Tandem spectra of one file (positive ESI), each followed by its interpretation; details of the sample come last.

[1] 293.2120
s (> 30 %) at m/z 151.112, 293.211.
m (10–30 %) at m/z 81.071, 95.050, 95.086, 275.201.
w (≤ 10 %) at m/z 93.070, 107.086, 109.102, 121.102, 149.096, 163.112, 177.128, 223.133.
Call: Ion formula C18H29O3+; adduct and structure open. (p = 1.00). Elutes at 9.1 min.
Fragment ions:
- 81.071 C6H9+
- 93.070 C7H9+
- 95.050 C6H7O+
- 95.086 C7H11+
- 107.086 C8H11+
- 109.102 C8H13+
- 121.102 C9H13+
- 149.096 C10H13O+
- 151.112 C10H15O+
- 163.112 C11H15O+
- 177.128 C12H17O+
- 223.133 C13H19O3+
- 275.201 C18H27O2+
- 293.211 C18H29O3+ (precursor)

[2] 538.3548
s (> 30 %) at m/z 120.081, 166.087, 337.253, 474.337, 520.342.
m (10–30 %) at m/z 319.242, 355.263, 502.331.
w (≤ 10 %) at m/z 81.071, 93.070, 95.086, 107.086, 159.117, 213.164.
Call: Ion formula C33H48NO5+; adduct and structure open. Class: Steroids and steroid derivatives. (p = 1.00). Elutes at 9.1 min.
Fragment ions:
- 81.071 C6H9+
- 93.070 C7H9+
- 95.086 C7H11+
- 107.086 C8H11+
- 120.081 C8H10N+
- 159.117 C12H15+
- 166.087 C9H12NO2+
- 213.164 C16H21+
- 319.242 C24H31+
- 337.253 C24H33O+
- 355.263 C24H35O2+
- 474.337 C32H44NO2+
- 502.331 C33H44NO3+
- 520.342 C33H46NO4+

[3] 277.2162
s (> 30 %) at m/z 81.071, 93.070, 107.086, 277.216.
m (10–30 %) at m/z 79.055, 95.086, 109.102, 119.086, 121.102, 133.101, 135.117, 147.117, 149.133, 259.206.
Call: Ion formula C18H29O2+; adduct and structure open. (p = 1.00). Elutes at 9.1 min.
Fragment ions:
- 79.055 C6H7+
- 81.071 C6H9+
- 93.070 C7H9+
- 95.086 C7H11+
- 107.086 C8H11+
- 109.102 C8H13+
- 119.086 C9H11+
- 121.102 C9H13+
- 133.101 C10H13+
- 135.117 C10H15+
- 147.117 C11H15+
- 149.133 C11H17+
- 259.206 C18H27O+
- 277.216 C18H29O2+ (precursor)

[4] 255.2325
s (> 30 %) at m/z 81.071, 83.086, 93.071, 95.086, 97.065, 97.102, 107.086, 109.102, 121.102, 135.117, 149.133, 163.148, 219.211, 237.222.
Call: Ion formula C16H31O2+; adduct and structure open. (p = 1.00). Elutes at 9.2 min.
Fragment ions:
- 81.071 C6H9+
- 83.086 C6H11+
- 93.071 C7H9+
- 95.086 C7H11+
- 97.065 C6H9O+
- 97.102 C7H13+
- 107.086 C8H11+
- 109.102 C8H13+
- 121.102 C9H13+
- 135.117 C10H15+
- 219.211 C16H27+
- 237.222 C16H29O+

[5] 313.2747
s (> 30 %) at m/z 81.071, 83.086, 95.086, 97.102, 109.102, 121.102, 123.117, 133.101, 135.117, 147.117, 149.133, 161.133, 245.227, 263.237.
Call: Ion formula C19H37O3+; adduct and structure open. Class: Fatty Acyls. (p = 1.00). Elutes at 9.2 min.
Fragment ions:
- 81.071 C6H9+
- 83.086 C6H11+
- 95.086 C7H11+
- 97.102 C7H13+
- 109.102 C8H13+
- 121.102 C9H13+
- 123.117 C9H15+
- 133.101 C10H13+
- 135.117 C10H15+
- 147.117 C11H15+
- 149.133 C11H17+
- 161.133 C12H17+
- 245.227 C18H29+
- 263.237 C18H31O+

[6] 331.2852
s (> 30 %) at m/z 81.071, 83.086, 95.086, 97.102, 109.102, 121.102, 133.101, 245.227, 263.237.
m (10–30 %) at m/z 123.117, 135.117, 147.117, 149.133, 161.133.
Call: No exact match. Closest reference: Neodihydroprotolichesterinic acid, CC1C(=O)OC(CCCCCCCCCC(C)(C)C)C1C(=O)O ([M+H]+ 327.2530), shifted by +4.0313 (+H4). Likely C19H38O4, observed as [M+H]+. The formula is firmer than the structure. Elutes at 9.2 min.
Fragment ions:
- 81.071 C6H9+
- 83.086 C6H11+
- 95.086 C7H11+
- 97.102 C7H13+
- 109.102 C8H13+
- 121.102 C9H13+
- 123.117 C9H15+
- 133.101 C10H13+
- 135.117 C10H15+
- 147.117 C11H15+
- 161.133 C12H17+
- 245.227 C18H29+
- 263.237 C18H31O+

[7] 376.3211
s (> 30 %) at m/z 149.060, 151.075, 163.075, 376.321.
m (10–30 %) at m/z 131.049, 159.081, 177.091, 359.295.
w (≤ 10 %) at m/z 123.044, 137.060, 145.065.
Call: Ion formula C24H42NO2+; adduct and structure open. (p = 1.00). Elutes at 9.2 min.
Fragment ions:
- 123.044 C7H7O2+
- 131.049 C9H7O+
- 137.060 C8H9O2+
- 145.065 C10H9O+
- 149.060 C9H9O2+
- 151.075 C9H11O2+
- 159.081 C11H11O+
- 163.075 C10H11O2+
- 177.091 C11H13O2+
- 359.295 C24H39O2+
- 376.321 C24H42NO2+ (precursor)

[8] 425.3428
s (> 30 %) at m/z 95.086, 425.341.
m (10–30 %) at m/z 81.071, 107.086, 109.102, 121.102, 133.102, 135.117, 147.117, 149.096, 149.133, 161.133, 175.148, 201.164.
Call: Ion formula C29H45O2+; adduct and structure open. (p = 0.90). Elutes at 9.2 min.
Fragment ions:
- 81.071 C6H9+
- 95.086 C7H11+
- 107.086 C8H11+
- 109.102 C8H13+
- 121.102 C9H13+
- 133.102 C10H13+
- 135.117 C10H15+
- 147.117 C11H15+
- 149.096 C10H13O+
- 149.133 C11H17+
- 161.133 C12H17+
- 175.148 C13H19+
- 201.164 C15H21+
- 425.341 C29H45O2+ (precursor)

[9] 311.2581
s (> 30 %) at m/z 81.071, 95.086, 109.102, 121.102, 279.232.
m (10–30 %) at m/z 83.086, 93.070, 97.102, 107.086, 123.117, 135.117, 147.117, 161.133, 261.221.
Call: Ion formula C19H35O3+; adduct and structure open. (p = 1.00). Elutes at 9.2 min.
Fragment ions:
- 81.071 C6H9+
- 83.086 C6H11+
- 93.070 C7H9+
- 95.086 C7H11+
- 97.102 C7H13+
- 107.086 C8H11+
- 109.102 C8H13+
- 121.102 C9H13+
- 123.117 C9H15+
- 135.117 C10H15+
- 147.117 C11H15+
- 161.133 C12H17+
- 261.221 C18H29O+
- 279.232 C18H31O2+

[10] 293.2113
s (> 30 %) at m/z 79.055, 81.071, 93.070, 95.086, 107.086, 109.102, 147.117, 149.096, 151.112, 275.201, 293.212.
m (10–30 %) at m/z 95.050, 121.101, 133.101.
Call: Ion formula C18H29O3+; adduct and structure open. Class: Fatty Acyls. (p = 1.00). Elutes at 9.2 min.
Fragment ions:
- 79.055 C6H7+
- 81.071 C6H9+
- 93.070 C7H9+
- 95.050 C6H7O+
- 95.086 C7H11+
- 107.086 C8H11+
- 109.102 C8H13+
- 121.101 C9H13+
- 133.101 C10H13+
- 147.117 C11H15+
- 149.096 C10H13O+
- 151.112 C10H15O+
- 275.201 C18H27O2+
- 293.212 C18H29O3+ (precursor)

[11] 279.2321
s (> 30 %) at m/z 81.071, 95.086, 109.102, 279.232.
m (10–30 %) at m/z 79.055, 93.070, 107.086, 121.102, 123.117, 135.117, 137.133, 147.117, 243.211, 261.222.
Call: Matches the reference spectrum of FA 18:3: C18H30O2, ion [M+H]+. Double-bond position and branching are not determined. Co-elutes with scan 9, which gives this ion as a fragment: possibly formed in the source. Elutes at 9.2 min.
Fragment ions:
- 79.055 C6H7+
- 81.071 C6H9+
- 93.070 C7H9+
- 95.086 C7H11+
- 107.086 C8H11+
- 109.102 C8H13+
- 121.102 C9H13+
- 123.117 C9H15+
- 135.117 C10H15+
- 137.133 C10H17+
- 147.117 C11H15+
- 243.211 C18H27+
- 261.222 C18H29O+
- 279.232 C18H31O2+ (precursor)

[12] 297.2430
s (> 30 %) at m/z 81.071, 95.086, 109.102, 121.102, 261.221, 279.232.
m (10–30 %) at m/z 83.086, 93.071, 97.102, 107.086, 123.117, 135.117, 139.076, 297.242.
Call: Ion formula C18H33O3+; adduct and structure open. (p = 1.00). Elutes at 9.3 min.
Fragment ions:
- 81.071 C6H9+
- 83.086 C6H11+
- 93.071 C7H9+
- 95.086 C7H11+
- 97.102 C7H13+
- 107.086 C8H11+
- 109.102 C8H13+
- 121.102 C9H13+
- 123.117 C9H15+
- 135.117 C10H15+
- 139.076 C8H11O2+
- 261.221 C18H29O+
- 279.232 C18H31O2+
- 297.242 C18H33O3+ (precursor)

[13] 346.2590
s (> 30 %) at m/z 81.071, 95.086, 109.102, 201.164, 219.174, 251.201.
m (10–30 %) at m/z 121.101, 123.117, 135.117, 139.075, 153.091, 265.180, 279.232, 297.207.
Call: Ion formula C18H36NO5+; adduct and structure open. (p = 1.00). Elutes at 9.3 min.
Fragment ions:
- 81.071 C6H9+
- 95.086 C7H11+
- 109.102 C8H13+
- 121.101 C9H13+
- 123.117 C9H15+
- 135.117 C10H15+
- 139.075 C8H11O2+
- 153.091 C9H13O2+
- 201.164 C15H21+
- 219.174 C15H23O+
- 251.201 C16H27O2+
- 265.180 C16H25O3+
- 297.207 C17H29O4+

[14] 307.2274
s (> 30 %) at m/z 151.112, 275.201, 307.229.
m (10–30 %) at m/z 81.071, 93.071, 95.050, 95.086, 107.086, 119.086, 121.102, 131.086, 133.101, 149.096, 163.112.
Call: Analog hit: FA 18:2;O3 | [M+H-2H2O]+ | delta +14.0157 | +CH2. Ion formula C19H31O3+. Suggests one more CH2 (methylated form or homolog). The link is tentative. Elutes at 9.3 min.
Fragment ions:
- 81.071 C6H9+
- 93.071 C7H9+
- 95.050 C6H7O+
- 95.086 C7H11+
- 107.086 C8H11+
- 119.086 C9H11+
- 121.102 C9H13+
- 131.086 C10H11+
- 133.101 C10H13+
- 149.096 C10H13O+
- 151.112 C10H15O+
- 163.112 C11H15O+
- 275.201 C18H27O2+
- 307.229 C19H31O3+ (precursor)

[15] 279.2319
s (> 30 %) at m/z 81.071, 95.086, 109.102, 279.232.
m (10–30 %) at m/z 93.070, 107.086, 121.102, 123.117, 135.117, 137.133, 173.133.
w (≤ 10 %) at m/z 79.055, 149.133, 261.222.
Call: Lipid FA 18:3 (C18H30O2, [M+H]+), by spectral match. Co-elutes with scan 12, which gives this ion as a fragment: possibly formed in the source. Elutes at 9.3 min.
Fragment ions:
- 79.055 C6H7+
- 81.071 C6H9+
- 93.070 C7H9+
- 95.086 C7H11+
- 107.086 C8H11+
- 109.102 C8H13+
- 121.102 C9H13+
- 123.117 C9H15+
- 135.117 C10H15+
- 137.133 C10H17+
- 149.133 C11H17+
- 261.222 C18H29O+
- 279.232 C18H31O2+ (precursor)

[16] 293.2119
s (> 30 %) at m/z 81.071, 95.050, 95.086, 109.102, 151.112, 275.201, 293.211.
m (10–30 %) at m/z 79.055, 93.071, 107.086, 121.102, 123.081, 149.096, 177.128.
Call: Ion formula C18H29O3+; adduct and structure open. (p = 1.00). Elutes at 9.4 min.
Fragment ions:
- 79.055 C6H7+
- 81.071 C6H9+
- 93.071 C7H9+
- 95.050 C6H7O+
- 95.086 C7H11+
- 107.086 C8H11+
- 109.102 C8H13+
- 121.102 C9H13+
- 123.081 C8H11O+
- 149.096 C10H13O+
- 151.112 C10H15O+
- 177.128 C12H17O+
- 275.201 C18H27O2+
- 293.211 C18H29O3+ (precursor)

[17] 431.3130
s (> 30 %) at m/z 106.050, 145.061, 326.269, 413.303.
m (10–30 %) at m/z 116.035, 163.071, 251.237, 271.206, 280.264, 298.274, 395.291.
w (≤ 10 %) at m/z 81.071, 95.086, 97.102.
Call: Ion C22H43N2O6+, likely [M+H]+ of C22H42N2O6; structure open. (p = 0.97). Elutes at 9.4 min.
Ranked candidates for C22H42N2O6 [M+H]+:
- N-3-hydroxy-13-methyl-hexadecanoyl glycyl-serine, CC(C)CCCCCCCCCCCC(O)CC(=O)NCC(=O)NC(CO)C(=O)O: 30%
- CCCCCCCCCCCCCCC(O)CC(=O)NCC(=O)NC(CO)C(=O)O (in silico): 3%
- CCCC(C)CCCCCCCCCC(O)CC(=O)NCC(=O)NC(CO)C(=O)O: 3%
- other: 64%
Fragment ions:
- 81.071 C6H9+
- 95.086 C7H11+
- 97.102 C7H13+
- 106.050 C3H8NO3+
- 116.035 C4H6NO3+
- 145.061 C5H9N2O3+
- 163.071 C5H11N2O4+
- 251.237 C17H31O+
- 271.206 C19H27O+
- 280.264 C18H34NO+
- 298.274 C18H36NO2+
- 326.269 C19H36NO3+
- 395.291 C22H39N2O4+
- 413.303 C22H41N2O5+

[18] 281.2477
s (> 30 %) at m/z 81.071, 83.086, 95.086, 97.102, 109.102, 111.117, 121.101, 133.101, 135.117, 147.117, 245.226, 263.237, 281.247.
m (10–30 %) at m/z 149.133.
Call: Ion formula C18H33O2+; adduct and structure open. (p = 1.00). Elutes at 9.4 min.
Fragment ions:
- 81.071 C6H9+
- 83.086 C6H11+
- 95.086 C7H11+
- 97.102 C7H13+
- 109.102 C8H13+
- 111.117 C8H15+
- 121.101 C9H13+
- 133.101 C10H13+
- 135.117 C10H15+
- 147.117 C11H15+
- 149.133 C11H17+
- 245.226 C18H29+
- 263.237 C18H31O+
- 281.247 C18H33O2+ (precursor)

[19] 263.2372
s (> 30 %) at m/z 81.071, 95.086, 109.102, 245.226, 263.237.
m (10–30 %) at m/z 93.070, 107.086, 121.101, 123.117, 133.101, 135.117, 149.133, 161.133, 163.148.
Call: Ion formula C18H31O+; adduct and structure open. (p = 1.00). Elutes at 9.4 min.
Fragment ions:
- 81.071 C6H9+
- 93.070 C7H9+
- 95.086 C7H11+
- 107.086 C8H11+
- 109.102 C8H13+
- 121.101 C9H13+
- 123.117 C9H15+
- 133.101 C10H13+
- 135.117 C10H15+
- 149.133 C11H17+
- 161.133 C12H17+
- 163.148 C12H19+
- 245.226 C18H29+
- 263.237 C18H31O+ (precursor)

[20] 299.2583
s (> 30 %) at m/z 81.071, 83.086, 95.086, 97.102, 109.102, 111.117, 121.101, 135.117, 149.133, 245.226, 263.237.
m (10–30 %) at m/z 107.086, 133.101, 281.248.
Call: Ion formula C18H35O3+; adduct and structure open. (p = 1.00). Elutes at 9.4 min.
Fragment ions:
- 81.071 C6H9+
- 83.086 C6H11+
- 95.086 C7H11+
- 97.102 C7H13+
- 107.086 C8H11+
- 109.102 C8H13+
- 111.117 C8H15+
- 121.101 C9H13+
- 133.101 C10H13+
- 135.117 C10H15+
- 149.133 C11H17+
- 245.226 C18H29+
- 263.237 C18H31O+
- 281.248 C18H33O2+

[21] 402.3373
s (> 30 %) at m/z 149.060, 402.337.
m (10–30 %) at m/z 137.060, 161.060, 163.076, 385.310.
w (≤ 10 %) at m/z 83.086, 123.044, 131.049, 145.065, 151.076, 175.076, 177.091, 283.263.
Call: Ion formula C26H44NO2+; adduct and structure open. (p = 0.99). Elutes at 9.4 min.
Fragment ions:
- 83.086 C6H11+
- 123.044 C7H7O2+
- 131.049 C9H7O+
- 137.060 C8H9O2+
- 145.065 C10H9O+
- 149.060 C9H9O2+
- 151.076 C9H11O2+
- 161.060 C10H9O2+
- 163.076 C10H11O2+
- 175.076 C11H11O2+
- 177.091 C11H13O2+
- 283.263 C18H35O2+
- 385.310 C26H41O2+
- 402.337 C26H44NO2+ (precursor)

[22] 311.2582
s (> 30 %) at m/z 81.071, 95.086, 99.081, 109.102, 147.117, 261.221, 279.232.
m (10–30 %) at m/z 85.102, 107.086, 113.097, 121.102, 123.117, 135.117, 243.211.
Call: Ion formula C19H35O3+; adduct and structure open. Class: Fatty Acyls. (p = 1.00). Elutes at 9.4 min.
Fragment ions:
- 81.071 C6H9+
- 85.102 C6H13+
- 95.086 C7H11+
- 99.081 C6H11O+
- 107.086 C8H11+
- 109.102 C8H13+
- 113.097 C7H13O+
- 121.102 C9H13+
- 123.117 C9H15+
- 135.117 C10H15+
- 147.117 C11H15+
- 243.211 C18H27+
- 261.221 C18H29O+
- 279.232 C18H31O2+

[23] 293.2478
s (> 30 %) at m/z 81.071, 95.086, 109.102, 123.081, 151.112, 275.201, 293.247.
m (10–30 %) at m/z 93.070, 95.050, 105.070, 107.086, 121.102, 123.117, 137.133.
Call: Ion formula C19H33O2+; adduct and structure open. (p = 1.00). Elutes at 9.4 min.
Fragment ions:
- 81.071 C6H9+
- 93.070 C7H9+
- 95.050 C6H7O+
- 95.086 C7H11+
- 105.070 C8H9+
- 107.086 C8H11+
- 109.102 C8H13+
- 121.102 C9H13+
- 123.081 C8H11O+
- 123.117 C9H15+
- 137.133 C10H17+
- 151.112 C10H15O+
- 293.247 C19H33O2+ (precursor)

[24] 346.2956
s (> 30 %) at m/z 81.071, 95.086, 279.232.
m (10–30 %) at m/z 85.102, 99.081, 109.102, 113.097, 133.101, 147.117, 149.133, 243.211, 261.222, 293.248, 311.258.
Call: Ion C19H40NO4+, likely [M+NH4]+ of C19H36O4; structure open. (p = 0.97). Elutes at 9.4 min.
Fragment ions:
- 81.071 C6H9+
- 85.102 C6H13+
- 95.086 C7H11+
- 99.081 C6H11O+
- 109.102 C8H13+
- 113.097 C7H13O+
- 133.101 C10H13+
- 147.117 C11H15+
- 149.133 C11H17+
- 243.211 C18H27+
- 261.222 C18H29O+
- 279.232 C18H31O2+
- 293.248 C19H33O2+
- 311.258 C19H35O3+

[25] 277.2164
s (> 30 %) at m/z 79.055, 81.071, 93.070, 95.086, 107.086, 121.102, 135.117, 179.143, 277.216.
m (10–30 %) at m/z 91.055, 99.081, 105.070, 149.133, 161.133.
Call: Ion formula C18H29O2+; adduct and structure open. (p = 1.00). Elutes at 9.4 min.
Fragment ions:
- 79.055 C6H7+
- 81.071 C6H9+
- 91.055 C7H7+
- 93.070 C7H9+
- 95.086 C7H11+
- 99.081 C6H11O+
- 105.070 C8H9+
- 107.086 C8H11+
- 121.102 C9H13+
- 135.117 C10H15+
- 149.133 C11H17+
- 161.133 C12H17+
- 179.143 C12H19O+
- 277.216 C18H29O2+ (precursor)

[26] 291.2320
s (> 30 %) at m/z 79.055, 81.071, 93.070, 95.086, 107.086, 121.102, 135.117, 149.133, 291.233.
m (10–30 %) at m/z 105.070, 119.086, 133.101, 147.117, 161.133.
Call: Ion formula C19H31O2+; adduct and structure open. (p = 1.00). Elutes at 9.5 min.
Fragment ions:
- 79.055 C6H7+
- 81.071 C6H9+
- 93.070 C7H9+
- 95.086 C7H11+
- 105.070 C8H9+
- 107.086 C8H11+
- 119.086 C9H11+
- 121.102 C9H13+
- 133.101 C10H13+
- 135.117 C10H15+
- 147.117 C11H15+
- 149.133 C11H17+
- 161.133 C12H17+
- 291.233 C19H31O2+ (precursor)

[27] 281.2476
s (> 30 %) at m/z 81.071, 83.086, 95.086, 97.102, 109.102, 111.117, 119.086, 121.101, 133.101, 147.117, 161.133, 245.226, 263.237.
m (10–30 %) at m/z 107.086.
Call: Ion C18H33O2+, likely [M+H]+ of C18H32O2; structure open. (p = 0.82). Elutes at 9.5 min.
Fragment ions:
- 81.071 C6H9+
- 83.086 C6H11+
- 95.086 C7H11+
- 97.102 C7H13+
- 107.086 C8H11+
- 109.102 C8H13+
- 111.117 C8H15+
- 119.086 C9H11+
- 121.101 C9H13+
- 133.101 C10H13+
- 147.117 C11H15+
- 245.226 C18H29+
- 263.237 C18H31O+

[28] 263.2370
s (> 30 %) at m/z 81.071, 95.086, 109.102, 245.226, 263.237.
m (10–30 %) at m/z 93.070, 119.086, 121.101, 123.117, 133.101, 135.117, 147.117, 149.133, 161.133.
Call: Ion formula C18H31O+; adduct and structure open. Class: Fatty Acyls. (p = 1.00). Elutes at 9.5 min.
Fragment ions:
- 81.071 C6H9+
- 93.070 C7H9+
- 95.086 C7H11+
- 109.102 C8H13+
- 119.086 C9H11+
- 121.101 C9H13+
- 123.117 C9H15+
- 133.101 C10H13+
- 135.117 C10H15+
- 147.117 C11H15+
- 149.133 C11H17+
- 161.133 C12H17+
- 245.226 C18H29+
- 263.237 C18H31O+ (precursor)

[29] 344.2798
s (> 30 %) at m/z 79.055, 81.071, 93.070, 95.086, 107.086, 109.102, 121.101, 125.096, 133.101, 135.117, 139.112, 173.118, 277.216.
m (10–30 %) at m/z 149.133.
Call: Ion C19H38NO4+, likely [M+NH4]+ of C19H34O4; structure open. (p = 0.97). Elutes at 9.5 min.
Fragment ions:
- 79.055 C6H7+
- 81.071 C6H9+
- 93.070 C7H9+
- 95.086 C7H11+
- 107.086 C8H11+
- 109.102 C8H13+
- 121.101 C9H13+
- 125.096 C8H13O+
- 133.101 C10H13+
- 135.117 C10H15+
- 139.112 C9H15O+
- 149.133 C11H17+
- 173.118 C9H17O3+
- 277.216 C18H29O2+

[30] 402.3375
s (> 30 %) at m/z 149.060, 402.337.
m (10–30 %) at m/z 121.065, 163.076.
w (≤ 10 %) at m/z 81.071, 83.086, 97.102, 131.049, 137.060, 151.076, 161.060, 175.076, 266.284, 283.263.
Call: Level 3: related to the [M+H]+ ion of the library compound, CCCCCCCCCCCCCCCCCNC(C(=O)O)c1ccccc1, with +C (+12.0000 Da). Ion C26H44NO2+, neutral C26H43NO2. Treat the relationship as a lead only. Elutes at 9.5 min.
Fragment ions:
- 97.102 C7H13+
- 121.065 C8H9O+
- 131.049 C9H7O+
- 137.060 C8H9O2+
- 149.060 C9H9O2+
- 151.076 C9H11O2+
- 161.060 C10H9O2+
- 163.076 C10H11O2+
- 175.076 C11H11O2+
- 266.284 C18H36N+
- 402.337 C26H44NO2+ (precursor)

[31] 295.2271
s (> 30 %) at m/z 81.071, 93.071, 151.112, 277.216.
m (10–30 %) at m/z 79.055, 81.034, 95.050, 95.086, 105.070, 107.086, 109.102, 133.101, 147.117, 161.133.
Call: Ion formula C18H31O3+; adduct and structure open. Class: Fatty Acyls. (p = 1.00). Elutes at 9.5 min.
Fragment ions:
- 79.055 C6H7+
- 81.034 C5H5O+
- 81.071 C6H9+
- 93.071 C7H9+
- 95.050 C6H7O+
- 95.086 C7H11+
- 105.070 C8H9+
- 107.086 C8H11+
- 109.102 C8H13+
- 133.101 C10H13+
- 147.117 C11H15+
- 151.112 C10H15O+
- 161.133 C12H17+
- 277.216 C18H29O2+

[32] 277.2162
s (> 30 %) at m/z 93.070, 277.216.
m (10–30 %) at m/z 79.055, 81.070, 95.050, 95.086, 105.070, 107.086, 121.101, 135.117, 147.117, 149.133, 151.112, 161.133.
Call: Ion formula C18H29O2+; adduct and structure open. (p = 1.00). Elutes at 9.5 min.
Fragment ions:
- 79.055 C6H7+
- 81.070 C6H9+
- 93.070 C7H9+
- 95.050 C6H7O+
- 95.086 C7H11+
- 105.070 C8H9+
- 107.086 C8H11+
- 121.101 C9H13+
- 135.117 C10H15+
- 147.117 C11H15+
- 149.133 C11H17+
- 151.112 C10H15O+
- 161.133 C12H17+
- 277.216 C18H29O2+ (precursor)

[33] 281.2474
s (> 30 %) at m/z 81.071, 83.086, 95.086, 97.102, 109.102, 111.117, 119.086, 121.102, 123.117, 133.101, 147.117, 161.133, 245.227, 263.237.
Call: Ion formula C18H33O2+; adduct and structure open. Class: Fatty Acyls. (p = 1.00). Elutes at 9.6 min.
Fragment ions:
- 81.071 C6H9+
- 83.086 C6H11+
- 95.086 C7H11+
- 97.102 C7H13+
- 109.102 C8H13+
- 111.117 C8H15+
- 119.086 C9H11+
- 121.102 C9H13+
- 123.117 C9H15+
- 133.101 C10H13+
- 147.117 C11H15+
- 245.227 C18H29+
- 263.237 C18H31O+

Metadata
Organism or sample type: Mus musculus
Mass spectrometer: Q Exactive
Preparation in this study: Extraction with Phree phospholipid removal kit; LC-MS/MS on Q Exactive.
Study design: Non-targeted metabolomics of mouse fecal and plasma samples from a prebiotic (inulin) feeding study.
This injection: material: feces; extract: Phree phospholipid removal kit; treatment: inulin prebiotic
Data set: Plasma and Fecal Samples
Repository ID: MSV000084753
